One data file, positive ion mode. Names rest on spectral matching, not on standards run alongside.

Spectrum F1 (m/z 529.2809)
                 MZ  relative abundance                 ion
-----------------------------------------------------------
           135.0801                  83           C9H11O+
           161.0961                  91          C11H13O+
           165.0907                  73         C10H13O2+
           175.0753                 117         C11H11O2+
           187.1119                 109          C13H15O+
           201.1270                 147          C14H17O+
           203.1066                 189         C13H15O2+
           211.1120                  91          C15H15O+
           217.1219                 140         C14H17O2+
           219.1389                  69         C14H19O2+
           229.1218                 175         C15H17O2+
           235.1331                  71         C14H19O3+
           247.1326                 578         C15H19O3+
           265.1431                 999         C15H21O4+
Result: Ion formula C30H41O8+; adduct and structure open. Estimated probability 0.95. RT = 247 s

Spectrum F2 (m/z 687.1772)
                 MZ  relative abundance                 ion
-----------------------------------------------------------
            81.0339                 334            C5H5O+
            85.0288                  91           C4H5O2+
           109.0286                 532           C6H5O2+
           127.0391                 135           C6H7O3+
           185.0441                 244           C8H9O5+
           213.0391                 445           C9H9O6+
           221.0076                 999
           239.0190                 168          C10H7O7+
           311.0751                 115         C14H15O8+
           334.8664                 129
           357.0807                 135        C15H17O10+
           451.0510                 176        C19H15O13+
           595.0932                 101
           613.1037                 691 C25H25O18+ (loss of C4H10O)
Result: Ion C29H35O19+; neutral C29H34O19, RDBE 13; structure open. RT = 229 s

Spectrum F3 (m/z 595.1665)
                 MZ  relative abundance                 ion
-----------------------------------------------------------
           325.0701                 766         C18H13O6+
           337.0694                 289         C19H13O6+
           355.0813                 372         C19H15O7+
           379.0802                 618
           391.0810                 272
           403.0794                 293
           409.0916                 506
           421.0894                 427
           427.1023                 532 C22H19O9+ (loss of C5H12O6)
           439.1021                 441
           457.1130                 999 C23H21O10+ (loss of C4H10O5)
           475.1209                 242
           481.1152                 386 C25H21O10+ (loss of C2H10O5)
           523.1252                 254 C27H23O11+ (loss of H8O4)
Result: Vicenin 2, C27H30O15, [M+H]+, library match (level 2). SMILES O=c1cc(-c2ccc(O)cc2)oc2c(C3OC(CO)C(O)C(O)C3O)c(O)c(C3OC(CO)C(O)C(O)C3O)c(O)c12 Alternative with the same formula: 5,7-dihydroxy-3-(4-hydroxyphenyl)-6,8-bis[3,4,5-trihydroxy-6-(hydroxymethyl)oxan-2-yl]chromen-4-one (O=c1c(-c2ccc(O)cc2)coc2c(C3OC(CO)C(O)C(O)C3O)c(O)c(C3OC(CO)C(O)C(O)C3O)c(O)c12). (Phenylpropanoids and polyketides > Flavonoids). RT = 227 s

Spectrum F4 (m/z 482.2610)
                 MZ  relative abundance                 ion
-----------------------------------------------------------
            71.0499                  52            C4H7O+
            85.0288                  80           C4H5O2+
            87.0445                  98           C4H7O2+
            97.0288                 130           C5H5O2+
           107.0858                  56            C8H11+
           115.0391                 409           C5H7O3+
           125.1325                  74            C9H17+
           133.0495                 495           C5H9O4+
           135.1168                 161           C10H15+
           153.1272                 999          C10H17O+
           165.1273                  52          C11H17O+
           195.1376                  56         C12H19O2+
           285.1694                  60 C15H25O5+ (loss of C6H15NO6)
           315.1794                  92 C16H27O6+ (loss of C5H13NO5)
Result: C21H40NO11+; most likely C21H36O11 as [M+NH4]+. No structure assigned. Estimated probability 0.99. RT = 258 s

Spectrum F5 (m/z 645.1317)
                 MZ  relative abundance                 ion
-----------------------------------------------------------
            81.0340                 375            C5H5O+
           109.0287                 470           C6H5O2+
           141.0545                 133           C7H9O3+
           167.0339                 245           C8H7O4+
           177.0183                 182           C9H5O4+
           185.0443                 270           C8H9O5+
           213.0391                 577           C9H9O6+
           221.0077                 999
           239.0173                 140
           293.0645                 148         C14H13O7+
           357.0803                 169        C15H17O10+
           451.0499                 275 C19H15O13+ (loss of C7H14O6)
           595.0926                 128 C25H23O17+ (loss of CH6O2)
           613.1024                 893 C25H25O18+ (loss of CH4O)
Result: C26H29O19+; most likely C26H28O19 as [M+H]+. No structure assigned. Likely class: Tannins. Estimated probability 0.95. RT = 116 s

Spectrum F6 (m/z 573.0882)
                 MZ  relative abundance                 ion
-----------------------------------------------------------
           163.0390                 204           C9H7O3+
           229.0490                 100          C13H9O4+
           247.0600                 132         C13H11O5+
           367.0444                 258         C19H11O8+
           379.0450                 139 C20H11O8+ (loss of C6H10O7)
           395.0394                 245 C20H11O9+ (loss of C6H10O6)
           407.0388                 165 C21H11O9+ (loss of C5H10O6)
           439.0284                 245 C21H11O11+ (loss of C5H10O4)
           445.0551                  97 C24H13O9+ (loss of C2H8O6)
           457.0511                  92
           473.0510                 114 C25H13O10+ (loss of CH8O5)
           537.0641                 104 C26H17O13+ (loss of 2 H2O)
           555.0767                 154 C26H19O14+ (loss of H2O)
           573.0866                 999 C26H21O15+ precursor
Result: Ion formula probably C26H21O15+. Estimated probability 0.53. RT = 214 s

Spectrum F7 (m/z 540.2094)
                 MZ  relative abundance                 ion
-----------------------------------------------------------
           199.0752                 197         C13H11O2+
           211.0747                 299         C14H11O2+
           241.0851                 235         C15H13O3+
           251.1055                 164
           253.0855                 186         C16H13O3+
           255.1019                 132         C16H15O3+
           261.0911                 138         C18H13O2+
           265.0854                 123         C17H13O3+
           271.0959                 521         C16H15O4+
           279.1014                 999         C18H15O3+
           297.1116                 832         C18H17O4+
           307.0960                 349
           325.1068                 424
           343.1176                 639 C19H19O6+ (loss of C6H15NO6)
Result: C25H34NO12+; most likely C25H30O12 as [M+NH4]+. No structure assigned. Estimated probability 0.97. RT = 250 s

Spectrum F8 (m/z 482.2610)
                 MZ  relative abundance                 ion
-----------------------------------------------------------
            85.0288                  67           C4H5O2+
            87.0444                 132           C4H7O2+
            97.0287                 150           C5H5O2+
           107.0859                  52            C8H11+
           115.0391                 482           C5H7O3+
           125.1324                  60            C9H17+
           133.0495                 572           C5H9O4+
           135.1167                 184           C10H15+
           145.0495                  74           C6H9O4+
           153.1272                 999          C10H17O+
           165.1271                  50          C11H17O+
           259.0809                  51         C11H15O7+
           285.1686                  68 C15H25O5+ (loss of C6H15NO6)
           315.1802                  92 C16H27O6+ (loss of C5H13NO5)
Result: C21H40NO11+; most likely C21H36O11 as [M+NH4]+. No structure assigned. Estimated probability 0.99. RT = 257 s

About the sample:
Sample origin: Desmodium canadense
Mass spectrometer: Orbitrap Fusion
Setting: botanical garden, adult live plants
Material: stem
Dataset: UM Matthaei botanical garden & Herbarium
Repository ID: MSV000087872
